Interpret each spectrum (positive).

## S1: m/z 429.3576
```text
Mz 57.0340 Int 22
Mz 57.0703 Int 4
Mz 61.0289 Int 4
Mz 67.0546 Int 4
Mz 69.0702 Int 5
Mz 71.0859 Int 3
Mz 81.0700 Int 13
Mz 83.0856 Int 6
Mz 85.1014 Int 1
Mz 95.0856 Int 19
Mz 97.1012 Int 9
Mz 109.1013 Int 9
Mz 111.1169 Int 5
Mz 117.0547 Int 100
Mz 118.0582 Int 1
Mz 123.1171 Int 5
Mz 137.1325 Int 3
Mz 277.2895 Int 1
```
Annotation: Likely formula C25H48O5 ([M+H]+, ion C25H49O5+). Class: Glycerolipids. Retention 5.0 min.
Assigned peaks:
  57.0340 = C3H5O+
  57.0703 = C4H9+
  67.0546 = C5H7+
  69.0702 = C5H9+
  81.0700 = C6H9+
  83.0856 = C6H11+
  95.0856 = C7H11+
  97.1012 = C7H13+
  109.1013 = C8H13+
  111.1169 = C8H15+
  117.0547 = C5H9O3+
  123.1171 = C9H15+

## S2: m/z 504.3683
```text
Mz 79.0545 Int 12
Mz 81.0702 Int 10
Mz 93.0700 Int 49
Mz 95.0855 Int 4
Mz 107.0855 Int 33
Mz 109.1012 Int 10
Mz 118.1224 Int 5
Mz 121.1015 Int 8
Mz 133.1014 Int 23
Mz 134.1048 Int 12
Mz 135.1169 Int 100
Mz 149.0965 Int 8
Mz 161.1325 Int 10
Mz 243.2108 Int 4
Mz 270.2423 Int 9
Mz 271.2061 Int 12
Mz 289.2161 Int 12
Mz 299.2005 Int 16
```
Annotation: Likely formula C30H46O5 ([M+NH4]+, ion C30H50NO5+). Retention 5.1 min.
Assigned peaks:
  79.0545 = C6H7+
  81.0702 = C6H9+
  93.0700 = C7H9+
  95.0855 = C7H11+
  107.0855 = C8H11+
  109.1012 = C8H13+
  121.1015 = C9H13+
  133.1014 = C10H13+
  135.1169 = C10H15+
  149.0965 = C10H13O+
  161.1325 = C12H17+
  243.2108 = C18H27+
  270.2423 = C16H32NO2+
  271.2061 = C19H27O+
  289.2161 = C19H29O2+
  299.2005 = C20H27O2+

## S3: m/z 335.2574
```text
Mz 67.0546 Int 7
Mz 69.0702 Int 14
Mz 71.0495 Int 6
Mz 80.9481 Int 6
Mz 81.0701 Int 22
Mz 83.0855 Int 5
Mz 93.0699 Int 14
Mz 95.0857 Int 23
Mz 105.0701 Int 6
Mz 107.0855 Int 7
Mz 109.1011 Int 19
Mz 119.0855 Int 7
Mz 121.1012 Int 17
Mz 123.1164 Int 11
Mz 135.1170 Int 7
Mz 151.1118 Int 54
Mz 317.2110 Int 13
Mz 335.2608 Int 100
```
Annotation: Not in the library, but it fragments like FA 18:4 offset by +58.0419 = +C3H6O. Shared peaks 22, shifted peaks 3. Ion C21H35O3+, neutral C21H34O3. The scaffold is a hypothesis. Retention 5.1 min.
Assigned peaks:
  67.0546 = C5H7+
  69.0702 = C5H9+
  71.0495 = C4H7O+
  81.0701 = C6H9+
  83.0855 = C6H11+
  93.0699 = C7H9+
  95.0857 = C7H11+
  105.0701 = C8H9+
  107.0855 = C8H11+
  109.1011 = C8H13+
  119.0855 = C9H11+
  121.1012 = C9H13+
  123.1164 = C9H15+
  135.1170 = C10H15+
  151.1118 = C10H15O+
  335.2608 = precursor

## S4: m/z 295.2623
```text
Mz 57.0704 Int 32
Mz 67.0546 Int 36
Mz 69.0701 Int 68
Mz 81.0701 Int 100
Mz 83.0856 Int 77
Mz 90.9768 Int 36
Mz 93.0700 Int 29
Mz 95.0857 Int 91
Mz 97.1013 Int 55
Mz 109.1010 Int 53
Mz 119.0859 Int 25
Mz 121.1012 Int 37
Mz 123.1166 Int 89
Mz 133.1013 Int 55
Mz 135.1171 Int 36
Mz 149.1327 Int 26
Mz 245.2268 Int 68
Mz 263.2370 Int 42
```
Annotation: Composition C19H35O2+; not identified further. Retention 5.2 min.
Assigned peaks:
  57.0704 = C4H9+
  67.0546 = C5H7+
  69.0701 = C5H9+
  81.0701 = C6H9+
  83.0856 = C6H11+
  93.0700 = C7H9+
  95.0857 = C7H11+
  97.1013 = C7H13+
  109.1010 = C8H13+
  119.0859 = C9H11+
  121.1012 = C9H13+
  123.1166 = C9H15+
  133.1013 = C10H13+
  135.1171 = C10H15+
  149.1327 = C11H17+
  245.2268 = C18H29+ (CH6O2 lost)
  263.2370 = C18H31O+ (CH4O lost)

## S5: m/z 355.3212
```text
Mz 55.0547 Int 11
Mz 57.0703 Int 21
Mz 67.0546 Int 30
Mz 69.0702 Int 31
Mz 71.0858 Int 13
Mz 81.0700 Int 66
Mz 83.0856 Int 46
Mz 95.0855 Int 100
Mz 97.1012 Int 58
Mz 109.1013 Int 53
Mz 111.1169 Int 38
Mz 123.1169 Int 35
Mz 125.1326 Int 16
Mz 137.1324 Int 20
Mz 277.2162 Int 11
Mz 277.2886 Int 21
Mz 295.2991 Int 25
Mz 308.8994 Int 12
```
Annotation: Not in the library, but it fragments like FOH 18:2 offset by +88.0524 = +C4H8O2. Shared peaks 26, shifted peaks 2. Ion C22H43O3+, neutral C22H42O3. The formula is firmer than the structure. Retention 5.2 min.
Assigned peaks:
  55.0547 = C4H7+
  57.0703 = C4H9+
  67.0546 = C5H7+
  69.0702 = C5H9+
  71.0858 = C5H11+
  81.0700 = C6H9+
  83.0856 = C6H11+
  95.0855 = C7H11+
  97.1012 = C7H13+
  109.1013 = C8H13+
  111.1169 = C8H15+
  123.1169 = C9H15+
  137.1324 = C10H17+

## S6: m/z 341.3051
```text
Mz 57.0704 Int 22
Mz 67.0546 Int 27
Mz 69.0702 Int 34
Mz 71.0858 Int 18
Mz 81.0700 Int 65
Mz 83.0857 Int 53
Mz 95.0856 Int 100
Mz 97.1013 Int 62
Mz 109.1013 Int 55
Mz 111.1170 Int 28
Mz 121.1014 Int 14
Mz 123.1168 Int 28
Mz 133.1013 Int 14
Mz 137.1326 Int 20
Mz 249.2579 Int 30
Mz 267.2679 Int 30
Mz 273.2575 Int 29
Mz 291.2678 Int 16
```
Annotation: Composition C21H41O3+; not identified further. Retention 5.2 min.
Assigned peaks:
  57.0704 = C4H9+
  67.0546 = C5H7+
  69.0702 = C5H9+
  71.0858 = C5H11+
  81.0700 = C6H9+
  83.0857 = C6H11+
  95.0856 = C7H11+
  97.1013 = C7H13+
  109.1013 = C8H13+
  111.1170 = C8H15+
  121.1014 = C9H13+
  123.1168 = C9H15+
  133.1013 = C10H13+
  137.1326 = C10H17+
  249.2579 = C18H33+ (C3H8O3 lost)
  267.2679 = C18H35O+ (C3H6O2 lost)
  273.2575 = C20H33+ (CH8O3 lost)
  291.2678 = C20H35O+ (CH6O2 lost)

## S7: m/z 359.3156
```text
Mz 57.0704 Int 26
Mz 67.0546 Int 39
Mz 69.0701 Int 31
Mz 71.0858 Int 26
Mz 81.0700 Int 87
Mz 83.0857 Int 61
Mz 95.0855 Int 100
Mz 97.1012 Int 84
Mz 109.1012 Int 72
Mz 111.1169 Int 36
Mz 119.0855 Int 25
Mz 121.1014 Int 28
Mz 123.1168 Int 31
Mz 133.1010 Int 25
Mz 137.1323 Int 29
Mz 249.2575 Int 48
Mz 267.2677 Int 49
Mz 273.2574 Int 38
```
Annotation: Likely formula C21H42O4 ([M+H]+, ion C21H43O4+). Class: Fatty Acyls. Retention 5.2 min.
Assigned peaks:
  57.0704 = C4H9+
  67.0546 = C5H7+
  69.0701 = C5H9+
  71.0858 = C5H11+
  81.0700 = C6H9+
  83.0857 = C6H11+
  95.0855 = C7H11+
  97.1012 = C7H13+
  109.1012 = C8H13+
  111.1169 = C8H15+
  119.0855 = C9H11+
  121.1014 = C9H13+
  123.1168 = C9H15+
  133.1010 = C10H13+
  137.1323 = C10H17+
  249.2575 = C18H33+
  267.2677 = C18H35O+ (C3H8O3 lost)
  273.2574 = C20H33+ (CH10O4 lost)

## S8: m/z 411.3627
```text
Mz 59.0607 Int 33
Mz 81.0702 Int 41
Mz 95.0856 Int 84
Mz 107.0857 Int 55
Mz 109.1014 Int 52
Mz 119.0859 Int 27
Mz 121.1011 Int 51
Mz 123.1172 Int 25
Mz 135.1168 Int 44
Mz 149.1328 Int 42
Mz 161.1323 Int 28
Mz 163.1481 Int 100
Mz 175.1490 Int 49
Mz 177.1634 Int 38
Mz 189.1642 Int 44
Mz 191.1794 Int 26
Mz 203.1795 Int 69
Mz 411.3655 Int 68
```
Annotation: Unassigned. Retention 5.3 min.

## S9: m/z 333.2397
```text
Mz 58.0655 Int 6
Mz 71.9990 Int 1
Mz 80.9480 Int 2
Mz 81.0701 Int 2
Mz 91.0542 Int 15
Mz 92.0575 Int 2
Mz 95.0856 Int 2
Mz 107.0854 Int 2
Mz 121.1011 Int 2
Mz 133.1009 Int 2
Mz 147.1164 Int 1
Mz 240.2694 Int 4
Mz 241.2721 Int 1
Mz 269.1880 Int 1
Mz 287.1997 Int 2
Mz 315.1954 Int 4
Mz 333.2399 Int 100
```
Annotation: Composition C19H34NaO3+; not identified further. This ion alone may not settle the call. Retention 5.3 min.
Assigned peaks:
  81.0701 = C6H9+
  91.0542 = C7H7+
  95.0856 = C7H11+
  107.0854 = C8H11+
  121.1011 = C9H13+
  133.1009 = C10H13+
  147.1164 = C11H15+
  287.1997 = C17H28NaO2+ (C2H6O lost)
  333.2399 = precursor

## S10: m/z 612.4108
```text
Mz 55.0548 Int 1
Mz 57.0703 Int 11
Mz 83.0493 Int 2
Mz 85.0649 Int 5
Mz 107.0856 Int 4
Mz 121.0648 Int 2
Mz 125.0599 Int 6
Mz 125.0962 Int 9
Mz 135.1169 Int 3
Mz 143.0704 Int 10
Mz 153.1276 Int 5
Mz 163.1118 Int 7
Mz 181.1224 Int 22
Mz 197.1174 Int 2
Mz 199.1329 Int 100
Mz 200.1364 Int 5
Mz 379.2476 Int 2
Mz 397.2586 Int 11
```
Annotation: Likely formula C33H54O9 ([M+NH4]+, ion C33H58NO9+). Retention 5.7 min.
Structure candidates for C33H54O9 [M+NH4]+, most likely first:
  CCC1CC2CCC(O2)C(C)C(=O)OC(CC)CC2CCC(O2)C(C)C(=O)OC(CC)CC2CCC(O2)C(C)C(=O)O1 (in silico) 16%
  none of these 84%
Assigned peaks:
  57.0703 = C4H9+
  85.0649 = C5H9O+
  107.0856 = C8H11+
  125.0599 = C7H9O2+
  125.0962 = C8H13O+
  143.0704 = C7H11O3+
  153.1276 = C10H17O+
  163.1118 = C11H15O+
  181.1224 = C11H17O2+
  199.1329 = C11H19O3+
  397.2586 = C22H37O6+

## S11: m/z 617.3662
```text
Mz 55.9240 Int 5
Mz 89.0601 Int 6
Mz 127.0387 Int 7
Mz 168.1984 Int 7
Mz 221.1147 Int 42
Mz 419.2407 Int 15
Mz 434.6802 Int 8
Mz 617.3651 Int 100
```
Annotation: Likely formula C33H54O9 ([M+Na]+, ion C33H54NaO9+). This ion alone may not settle the call. Retention 5.7 min.
Assigned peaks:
  127.0387 = C6H7O3+
  221.1147 = C11H18NaO3+
  419.2407 = C22H36NaO6+
  617.3651 = precursor

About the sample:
Source given for the study: environmental samples
Acquired on: Q Exactive
Preparation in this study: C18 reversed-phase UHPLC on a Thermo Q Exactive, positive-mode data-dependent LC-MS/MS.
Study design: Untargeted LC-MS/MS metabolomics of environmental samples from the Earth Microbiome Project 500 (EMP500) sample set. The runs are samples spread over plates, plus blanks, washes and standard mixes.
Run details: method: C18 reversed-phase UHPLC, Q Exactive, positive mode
Title: EMP 500 Metabolomics
